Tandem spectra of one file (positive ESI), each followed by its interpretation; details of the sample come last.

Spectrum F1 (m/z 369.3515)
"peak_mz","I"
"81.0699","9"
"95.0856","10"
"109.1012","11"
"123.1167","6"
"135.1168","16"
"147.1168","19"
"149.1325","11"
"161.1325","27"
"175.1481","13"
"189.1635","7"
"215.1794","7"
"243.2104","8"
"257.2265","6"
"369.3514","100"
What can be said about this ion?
Composition C27H45+; not identified further. Class: Steroids and steroid derivatives.
Fragment ions: m/z 81.0699 C6H9+ | m/z 95.0856 C7H11+ | m/z 109.1012 C8H13+ | m/z 123.1167 C9H15+ | m/z 135.1168 C10H15+ | m/z 147.1168 C11H15+ | m/z 149.1325 C11H17+ | m/z 161.1325 C12H17+ | m/z 175.1481 C13H19+ | m/z 189.1635 C14H21+ | m/z 215.1794 C16H23+ | m/z 243.2104 C18H27+ | m/z 257.2265 C19H29+ | m/z 369.3514 C27H45+ (precursor)

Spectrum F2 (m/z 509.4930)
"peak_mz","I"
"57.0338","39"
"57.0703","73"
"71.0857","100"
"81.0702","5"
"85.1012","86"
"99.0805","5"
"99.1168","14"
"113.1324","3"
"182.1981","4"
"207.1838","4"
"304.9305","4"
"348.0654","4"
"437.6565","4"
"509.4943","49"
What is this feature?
Best ion formula, uncertain: C33H65O3+.
Fragment ions: m/z 57.0338 C3H5O+ | m/z 57.0703 C4H9+ | m/z 71.0857 C5H11+ | m/z 81.0702 C6H9+ | m/z 85.1012 C6H13+ | m/z 99.0805 C6H11O+ | m/z 99.1168 C7H15+ | m/z 509.4943 C33H65O3+ (precursor)

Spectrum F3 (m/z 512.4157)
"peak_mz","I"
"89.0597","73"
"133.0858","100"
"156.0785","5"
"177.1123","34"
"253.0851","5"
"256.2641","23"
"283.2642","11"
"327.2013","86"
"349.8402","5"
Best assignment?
Composition C26H58NO8+; not identified further. Class: Organooxygen compounds.
Fragment ions: m/z 89.0597 C4H9O2+ | m/z 133.0858 C6H13O3+ | m/z 177.1123 C8H17O4+ | m/z 256.2641 C16H34NO+ | m/z 327.2013 C14H31O8+

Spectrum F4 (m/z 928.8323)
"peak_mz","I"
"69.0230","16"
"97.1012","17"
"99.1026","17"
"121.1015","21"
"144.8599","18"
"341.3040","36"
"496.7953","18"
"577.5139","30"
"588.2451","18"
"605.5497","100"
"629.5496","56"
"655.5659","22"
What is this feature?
Ion C59H110NO6+, likely [M+NH4]+ of C59H106O6; structure open. Class: Glycerolipids.
Fragment ions: m/z 97.1012 C7H13+ | m/z 121.1015 C9H13+ | m/z 341.3040 C21H41O3+ | m/z 605.5497 C39H73O4+ | m/z 629.5496 C41H73O4+ | m/z 655.5659 C43H75O4+

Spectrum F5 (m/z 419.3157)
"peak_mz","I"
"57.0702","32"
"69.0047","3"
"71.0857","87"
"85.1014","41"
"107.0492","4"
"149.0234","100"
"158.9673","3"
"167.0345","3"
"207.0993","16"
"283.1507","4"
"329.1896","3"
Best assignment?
Best formula C26H42O4 as [M+H]+; not identified further.
Fragment ions: m/z 57.0702 C4H9+ | m/z 71.0857 C5H11+ | m/z 85.1014 C6H13+ | m/z 149.0234 C8H5O3+

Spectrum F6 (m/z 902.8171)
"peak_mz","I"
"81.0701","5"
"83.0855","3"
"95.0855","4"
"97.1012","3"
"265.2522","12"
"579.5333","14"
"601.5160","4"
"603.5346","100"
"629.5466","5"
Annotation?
[M+NH4]+ of TG 54:3, C57H104O6 (rule-based lipid annotation).
Fragment ions: m/z 81.0701 C6H9+ | m/z 265.2522 C18H33O+ | m/z 579.5333 C37H71O4+ | m/z 603.5346 C39H71O4+

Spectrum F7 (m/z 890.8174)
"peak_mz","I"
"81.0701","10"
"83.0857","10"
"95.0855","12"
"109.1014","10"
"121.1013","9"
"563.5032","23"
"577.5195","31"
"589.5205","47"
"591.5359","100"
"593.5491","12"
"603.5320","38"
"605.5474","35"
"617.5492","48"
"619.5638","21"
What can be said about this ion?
Level 3: TG 53:2 | C56H104O6 | [M+NH4]+.
Fragment ions: m/z 81.0701 C6H9+ | m/z 83.0857 C6H11+ | m/z 95.0855 C7H11+ | m/z 109.1014 C8H13+ | m/z 121.1013 C9H13+ | m/z 563.5032 C36H67O4+ | m/z 577.5195 C37H69O4+ | m/z 589.5205 C38H69O4+ | m/z 591.5359 C38H71O4+ | m/z 593.5491 C38H73O4+ | m/z 617.5492 C40H73O4+ | m/z 619.5638 C40H75O4+

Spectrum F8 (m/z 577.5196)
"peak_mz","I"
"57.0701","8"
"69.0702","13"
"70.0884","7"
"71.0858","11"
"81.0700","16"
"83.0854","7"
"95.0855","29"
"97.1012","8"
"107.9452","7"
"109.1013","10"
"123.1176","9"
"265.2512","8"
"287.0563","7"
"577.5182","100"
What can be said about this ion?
Best ion formula, uncertain: C37H69O4+.
Fragment ions: m/z 57.0701 C4H9+ | m/z 69.0702 C5H9+ | m/z 71.0858 C5H11+ | m/z 81.0700 C6H9+ | m/z 83.0854 C6H11+ | m/z 95.0855 C7H11+ | m/z 97.1012 C7H13+ | m/z 109.1013 C8H13+ | m/z 123.1176 C9H15+ | m/z 577.5182 C37H69O4+ (precursor)

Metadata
Organism: Homo sapiens
Acquired on: Thermo Q Exactive Orbitrap
Strain: 22Rv1
Material: prostate cancer cells
Genotype: THEM6 knockout 1 (CRISPR)
Extract: butanol-methanol 1:1
Sample metadata: condition: 22rv1_T6_KO1; chromatography: Reversed phase; Acquity CSH C18 (100 x 2.1mm, 1.7um)
Title: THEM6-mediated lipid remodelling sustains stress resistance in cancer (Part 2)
